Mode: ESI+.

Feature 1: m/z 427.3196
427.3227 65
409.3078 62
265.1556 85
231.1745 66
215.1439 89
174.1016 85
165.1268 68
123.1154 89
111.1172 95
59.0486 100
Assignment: The ion is C28H43O3+. Likely class: Steroids and steroid derivatives. (p = 0.90). Eluted at 668 s.
Peak formulas, by exact mass: 59.0486 C3H7O+; 111.1172 C8H15+; 123.1154 C9H15+; 165.1268 C11H17O+; 215.1439 C15H19O+; 231.1745 C16H23O+; 409.3078 C28H41O2+ (H2O lost); 427.3227 C28H43O3+ precursor

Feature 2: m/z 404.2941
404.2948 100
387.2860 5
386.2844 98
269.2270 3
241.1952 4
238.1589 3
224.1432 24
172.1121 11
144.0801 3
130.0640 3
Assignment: Likely formula C28H37NO ([M+H]+, ion C28H38NO+). Likely class: Prenol lipids. (p = 0.97). Eluted at 672 s.
Peak formulas, by exact mass: 172.1121 C12H14N+; 224.1432 C16H18N+; 241.1952 C18H25+; 386.2844 C28H36N+ (H2O lost); 404.2948 C28H38NO+ precursor
Chance of each structure for C28H37NO [M+H]+: CC1=CCC(O)C23CC=C(C(C)C)C(c4c[nH]c5ccccc45)C2C(C)CCC13C 0.25; Dihydrotubingensin B, CC(C)C12CCC3(C)C(C)CCC(O)C3(CC1)C1=C2Cc2[nH]c3ccccc3c2C1 0.05; none of these 0.70

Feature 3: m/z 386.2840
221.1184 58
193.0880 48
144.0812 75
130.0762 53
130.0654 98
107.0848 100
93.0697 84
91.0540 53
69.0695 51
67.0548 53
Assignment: The ion is C28H36N+. Another ion of the same compound would help confirm this. (p = 0.92). Eluted at 674 s.
Peak formulas, by exact mass: 67.0548 C5H7+; 69.0695 C5H9+; 91.0540 C7H7+; 93.0697 C7H9+; 107.0848 C8H11+; 130.0654 C9H8N+; 130.0762 C10H10+•; 144.0812 C10H10N+; 193.0880 C14H11N+•; 221.1184 C16H15N+•

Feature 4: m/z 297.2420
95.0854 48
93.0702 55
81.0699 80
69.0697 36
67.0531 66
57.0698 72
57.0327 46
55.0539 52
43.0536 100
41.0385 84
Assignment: The ion is C18H33O3+. (p = 1.00). Eluted at 695 s.
Peak formulas, by exact mass: 41.0385 C3H5+; 43.0536 C3H7+; 55.0539 C4H7+; 57.0327 C3H5O+; 57.0698 C4H9+; 67.0531 C5H7+; 69.0697 C5H9+; 81.0699 C6H9+; 93.0702 C7H9+; 95.0854 C7H11+

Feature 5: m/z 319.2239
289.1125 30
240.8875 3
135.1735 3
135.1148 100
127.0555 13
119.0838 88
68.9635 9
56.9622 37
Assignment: The ion is C18H32NaO3+. Another ion of the same compound would help confirm this. (p = 0.98). Eluted at 698 s.

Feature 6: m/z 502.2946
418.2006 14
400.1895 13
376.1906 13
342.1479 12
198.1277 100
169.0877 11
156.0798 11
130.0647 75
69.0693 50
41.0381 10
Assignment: C32H39NO4, [M+H]+: C12OC3(CCC4(C)C(O)(CCC5Cc6c([nH]c7cccc(C(C)(C)C=C)c67)C54C)C3=CC1=O)OC2(C)C or an isomer (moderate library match). Eluted at 702 s.
Peak formulas, by exact mass: 41.0381 C3H5+; 69.0693 C5H9+; 130.0647 C9H8N+; 156.0798 C11H10N+; 169.0877 C12H11N+•; 198.1277 C14H16N+; 376.1906 C24H26NO3+; 418.2006 C26H28NO4+ (C6H12 lost)

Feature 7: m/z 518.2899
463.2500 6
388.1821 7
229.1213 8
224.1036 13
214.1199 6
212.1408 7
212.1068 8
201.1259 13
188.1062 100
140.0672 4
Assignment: Unassigned. Eluted at 703 s.

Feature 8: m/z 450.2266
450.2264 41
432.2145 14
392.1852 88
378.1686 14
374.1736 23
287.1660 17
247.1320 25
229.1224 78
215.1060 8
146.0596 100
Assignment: The ion is C27H32NO5+. Likely class: Naphthopyrans. (p = 1.00). Eluted at 706 s.
Peak formulas, by exact mass: 146.0596 C9H8NO+; 215.1060 C14H15O2+; 229.1224 C15H17O2+; 247.1320 C15H19O3+; 287.1660 C21H21N+•; 374.1736 C24H24NO3+ (C3H8O2 lost); 378.1686 C23H24NO4+ (C4H8O lost); 392.1852 C24H26NO4+ (C3H6O lost); 432.2145 C27H30NO4+ (H2O lost); 450.2264 C27H32NO5+ precursor

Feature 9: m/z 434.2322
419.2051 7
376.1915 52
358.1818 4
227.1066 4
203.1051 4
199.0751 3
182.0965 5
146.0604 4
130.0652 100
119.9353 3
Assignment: Likely formula C27H31NO4 ([M+H]+, ion C27H32NO4+). Likely class: Naphthopyrans. (p = 0.94). Eluted at 707 s.
Peak formulas, by exact mass: 130.0652 C9H8N+; 182.0965 C13H12N+; 227.1066 C15H15O2+; 376.1915 C24H26NO3+ (C3H6O lost)
Chance of each structure for C27H31NO4 [M+H]+: CC1(C)OC23CCC4(C)C(O)(CCC5Cc6c([nH]c7ccccc67)C54C)C2=CC(=O)C1O3 0.24; CC1(C)OC23CCC4(C)C(=C2CC(=O)C1O3)C(O)CC1Cc2c([nH]c3ccccc23)C14C 0.09; CC1(C)OC23CCC4(C)C(CCC5(O)Cc6c([nH]c7ccccc67)C54C)C2=CC(=O)C1O3 (in silico) 0.07; none of these 0.60

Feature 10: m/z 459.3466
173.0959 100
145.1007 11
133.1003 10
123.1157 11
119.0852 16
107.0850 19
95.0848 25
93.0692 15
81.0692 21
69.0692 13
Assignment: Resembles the [M+H]+ spectrum of Oleanolic acid (CC1(C)CCC2(C(=O)O)CCC3(C)C(=CCC4C5(C)CCC(O)C(C)(C)C5CCC43C)C2C1, m/z 457.3676); the precursor differs by +O -CH2. So [M+H]+ of C29H46O4. The scaffold is a hypothesis. Eluted at 715 s.
Peak formulas, by exact mass: 69.0692 C5H9+; 81.0692 C6H9+; 93.0692 C7H9+; 95.0848 C7H11+; 107.0850 C8H11+; 119.0852 C9H11+; 123.1157 C9H15+; 133.1003 C10H13+; 145.1007 C11H13+; 173.0959 C12H13O+

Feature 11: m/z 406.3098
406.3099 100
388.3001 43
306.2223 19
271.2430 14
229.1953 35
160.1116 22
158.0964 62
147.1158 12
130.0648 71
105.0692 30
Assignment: Likely formula C28H39NO ([M+H]+, ion C28H40NO+). (p = 0.93). Eluted at 724 s.
Peak formulas, by exact mass: 105.0692 C8H9+; 130.0648 C9H8N+; 147.1158 C11H15+; 158.0964 C11H12N+; 160.1116 C11H14N+; 229.1953 C17H25+; 271.2430 C20H31+; 306.2223 C22H28N+; 388.3001 C28H38N+ (H2O lost); 406.3099 C28H40NO+ precursor

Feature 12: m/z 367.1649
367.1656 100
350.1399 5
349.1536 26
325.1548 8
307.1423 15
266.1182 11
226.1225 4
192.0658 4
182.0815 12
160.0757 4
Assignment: Likely formula C21H22N2O4 ([M+H]+, ion C21H23N2O4+). Likely class: Isoindoles and derivatives. (p = 0.93). Eluted at 749 s.
Peak formulas, by exact mass: 160.0757 C10H10NO+; 182.0815 C9H12NO3+; 192.0658 C10H10NO3+; 226.1225 C15H16NO+; 266.1182 C17H16NO2+; 307.1423 C19H19N2O2+ (C2H4O2 lost); 325.1548 C19H21N2O3+ (C2H2O lost); 349.1536 C21H21N2O3+ (H2O lost); 350.1399 C21H20NO4+ (NH3 lost); 367.1656 C21H23N2O4+ precursor
Chance of each structure for C21H22N2O4 [M+H]+: Speradine a, CC(=O)C1=C(O)C2C3C4C(=O)N(C)c5cccc(c54)CC3C(C)(C)N2C1=O 0.22; none of these 0.78

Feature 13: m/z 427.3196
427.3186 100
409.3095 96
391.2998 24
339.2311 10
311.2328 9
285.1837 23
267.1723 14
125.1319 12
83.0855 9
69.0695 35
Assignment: The ion is C28H43O3+. Likely class: Steroids and steroid derivatives. (p = 1.00). Eluted at 754 s.
Peak formulas, by exact mass: 69.0695 C5H9+; 83.0855 C6H11+; 125.1319 C9H17+; 267.1723 C19H23O+; 285.1837 C19H25O2+; 339.2311 C23H31O2+ (C5H12O lost); 391.2998 C28H39O+ (2 H2O lost); 409.3095 C28H41O2+ (H2O lost); 427.3186 C28H43O3+ precursor

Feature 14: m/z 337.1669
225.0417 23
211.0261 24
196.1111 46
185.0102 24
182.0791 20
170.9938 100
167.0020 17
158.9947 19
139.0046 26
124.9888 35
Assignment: Not annotated. Eluted at 775 s.

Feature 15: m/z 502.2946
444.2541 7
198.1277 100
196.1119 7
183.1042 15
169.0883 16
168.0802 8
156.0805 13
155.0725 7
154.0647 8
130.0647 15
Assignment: Likely formula C32H39NO4 ([M+H]+, ion C32H40NO4+). Likely class: Naphthopyrans. (p = 0.98). Eluted at 784 s.
Peak formulas, by exact mass: 130.0647 C9H8N+; 154.0647 C11H8N+; 156.0805 C11H10N+; 168.0802 C12H10N+; 169.0883 C12H11N+•; 183.1042 C13H13N+•; 196.1119 C14H14N+; 198.1277 C14H16N+; 444.2541 C29H34NO3+ (C3H6O lost)
Chance of each structure for C32H39NO4 [M+H]+: C=CC(C)(C)c1cccc2[nH]c3c(c12)CC1CCC2(O)C4=CC(=O)C5OC4(CCC2(C)C31C)OC5(C)C 0.30; beta-Aflatrem, C=CC(C)(C)c1ccc2[nH]c3c(c2c1)CC1CCC2(O)C4=CC(=O)C5OC4(CCC2(C)C31C)OC5(C)C 0.19; none of these 0.51

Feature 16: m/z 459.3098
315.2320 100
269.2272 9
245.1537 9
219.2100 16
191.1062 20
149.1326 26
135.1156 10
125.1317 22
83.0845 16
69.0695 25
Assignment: Likely formula C28H42O5 ([M+H]+, ion C28H43O5+). (p = 0.92). Eluted at 786 s.
Peak formulas, by exact mass: 69.0695 C5H9+; 83.0845 C6H11+; 125.1317 C9H17+; 135.1156 C10H15+; 149.1326 C11H17+; 191.1062 C12H15O2+; 219.2100 C16H27+; 245.1537 C16H21O2+; 269.2272 C20H29+; 315.2320 C21H31O2+
Chance of each structure for C28H42O5 [M+H]+: Chaxine B, CC(C)C(C)C=CC(C)C1CCC2C(=CC(=O)OC3(C)CCC(O)CC3=O)C(=O)CCC21C 0.41; CC(C)C(C)C=CC(C)C1CCC2C(=CC(=O)OC3CCC(C)(O)C(=O)C3)C(=O)CCC21C 0.16; none of these 0.43

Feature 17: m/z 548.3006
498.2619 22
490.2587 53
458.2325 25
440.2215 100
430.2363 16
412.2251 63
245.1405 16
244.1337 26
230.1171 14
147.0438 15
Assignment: No confident match or formula. Eluted at 791 s.

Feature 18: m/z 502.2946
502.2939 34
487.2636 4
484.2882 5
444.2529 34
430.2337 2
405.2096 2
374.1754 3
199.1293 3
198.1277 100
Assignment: Likely formula C32H39NO4 ([M+H]+, ion C32H40NO4+). Likely class: Naphthopyrans. (p = 0.98). Eluted at 807 s.
Peak formulas, by exact mass: 198.1277 C14H16N+; 444.2529 C29H34NO3+ (C3H6O lost); 502.2939 C32H40NO4+ precursor
Chance of each structure for C32H39NO4 [M+H]+: C=CC(C)(C)c1cccc2[nH]c3c(c12)CC1CCC2(O)C4=CC(=O)C5OC4(CCC2(C)C31C)OC5(C)C 0.28; beta-Aflatrem, C=CC(C)(C)c1ccc2[nH]c3c(c2c1)CC1CCC2(O)C4=CC(=O)C5OC4(CCC2(C)C31C)OC5(C)C 0.18; Paspalitrem A, CC(C)=CCc1ccc2[nH]c3c(c2c1)CC1CCC2(O)C4=CC(=O)C5OC4(CCC2(C)C31C)OC5(C)C 0.13; none of these 0.41

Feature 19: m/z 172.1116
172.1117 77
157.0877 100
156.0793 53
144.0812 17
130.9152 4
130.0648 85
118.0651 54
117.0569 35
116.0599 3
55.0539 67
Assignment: The ion is C12H14N+. (p = 0.99). Eluted at 828 s.
Peak formulas, by exact mass: 55.0539 C4H7+; 117.0569 C8H7N+•; 118.0651 C8H8N+ (C4H6 lost); 130.0648 C9H8N+ (C3H6 lost); 144.0812 C10H10N+ (C2H4 lost); 156.0793 C11H10N+ (CH4 lost); 157.0877 C11H11N+•; 172.1117 C12H14N+ precursor

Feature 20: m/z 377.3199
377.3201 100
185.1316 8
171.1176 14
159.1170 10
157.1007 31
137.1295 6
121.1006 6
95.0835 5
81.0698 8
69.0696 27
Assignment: The ion is C28H41+. (p = 0.99). Eluted at 842 s.
Peak formulas, by exact mass: 69.0696 C5H9+; 81.0698 C6H9+; 121.1006 C9H13+; 157.1007 C12H13+; 159.1170 C12H15+; 185.1316 C14H17+; 377.3201 C28H41+ precursor
Chance of each structure for C28H44O2 [M+H-2H2O]+: CC1=C(C=CC2=CCCC3(C)C2CCC3C(C)C=CC(C)C(C)C)CC(O)CC1O 0.06; CC(C)C(C)C=CC(C)C1CCC2C3=C(CCC21C)C1(C)CCC(O)CC1(O)C=C3 (in silico) 0.05; none of these 0.89

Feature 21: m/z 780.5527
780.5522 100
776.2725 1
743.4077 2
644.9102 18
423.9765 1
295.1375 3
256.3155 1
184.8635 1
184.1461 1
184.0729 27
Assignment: Fragments are those of a phosphatidylcholine. Mass fits PC 36:5, C44H78NO8P, as [M+H]+. Sum composition; the individual chains are not resolved. Eluted at 877 s.
Peak formulas, by exact mass: 184.0729 C5H15NO4P+; 780.5522 C44H79NO8P+ precursor

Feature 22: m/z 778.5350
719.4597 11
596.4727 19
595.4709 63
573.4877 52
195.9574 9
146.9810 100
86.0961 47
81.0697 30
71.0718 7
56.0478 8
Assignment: Likely formula C42H78NO8P ([M+Na]+, ion C42H78NNaO8P+). Likely class: Glycerophospholipids. (p = 0.91). Eluted at 886 s.
Peak formulas, by exact mass: 81.0697 C6H9+; 86.0961 C5H12N+; 146.9810 C2H5NaO4P+; 719.4597 C39H69NaO8P+ (C3H9N lost)

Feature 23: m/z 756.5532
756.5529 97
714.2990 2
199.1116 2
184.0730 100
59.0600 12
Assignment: [M+H]+ of PC 34:3, C42H78NO8P (rule-based lipid annotation). Only the total of carbons and double bonds is known. Eluted at 887 s.
Peak formulas, by exact mass: 184.0730 C5H15NO4P+; 756.5529 C42H79NO8P+ precursor

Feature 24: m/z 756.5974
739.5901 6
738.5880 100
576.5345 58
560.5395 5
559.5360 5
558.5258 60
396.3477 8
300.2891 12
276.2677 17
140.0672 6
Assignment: Likely formula C43H81NO9 ([M+H]+, ion C43H82NO9+). Likely class: Sphingolipids. (p = 0.97). Eluted at 903 s.
Peak formulas, by exact mass: 276.2677 C19H34N+; 300.2891 C18H38NO2+; 396.3477 C24H46NO3+; 558.5258 C37H68NO2+; 560.5395 C37H70NO2+; 576.5345 C37H70NO3+; 738.5880 C43H80NO8+ (H2O lost)

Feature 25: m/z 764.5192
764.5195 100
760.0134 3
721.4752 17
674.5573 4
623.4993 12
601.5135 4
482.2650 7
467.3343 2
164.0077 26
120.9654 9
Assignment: Likely formula C41H76NO8P ([M+Na]+, ion C41H76NNaO8P+). Likely class: Glycerophospholipids. (p = 0.93). Eluted at 914 s.
Peak formulas, by exact mass: 164.0077 C2H8NNaO4P+; 721.4752 C39H71NaO8P+ (C2H5N lost); 764.5195 C41H76NNaO8P+ precursor

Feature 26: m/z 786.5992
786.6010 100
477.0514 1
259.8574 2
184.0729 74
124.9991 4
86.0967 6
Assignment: Fragments are those of a phosphatidylcholine. Mass fits PC 36:2, C44H84NO8P, as [M+H]+. Sum composition; the individual chains are not resolved. Eluted at 936 s.
Peak formulas, by exact mass: 86.0967 C5H12N+; 124.9991 C2H6O4P+; 184.0729 C5H15NO4P+; 786.6010 C44H85NO8P+ precursor

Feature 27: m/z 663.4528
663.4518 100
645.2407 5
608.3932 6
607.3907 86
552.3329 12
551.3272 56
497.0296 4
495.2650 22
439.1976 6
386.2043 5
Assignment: Tentative: Tris(2,4-di-tert-butylphenyl)phosphate (C42H63O4P, [M+H]+), CC(C)(C)c1ccc(OP(=O)(Oc2ccc(C(C)(C)C)cc2C(C)(C)C)Oc2ccc(C(C)(C)C)cc2C(C)(C)C)c(C(C)(C)C)c1, or a close isomer. Eluted at 972 s.
Peak formulas, by exact mass: 495.2650 C30H40O4P+; 551.3272 C34H48O4P+; 607.3907 C38H56O4P+ (C4H8 lost); 663.4518 C42H64O4P+ precursor

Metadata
Sample origin: Aspergillus section Flavi
Mass spectrometer: Agilent Quadrupole Time-of-Flight LC/MS
Sample metadata: extract: isopropanol:ethyl acetate (1:3) with 1% formic acid; material: agar culture plugs; time: 7 days; medium: Czapek yeast agar (CYA)
Study: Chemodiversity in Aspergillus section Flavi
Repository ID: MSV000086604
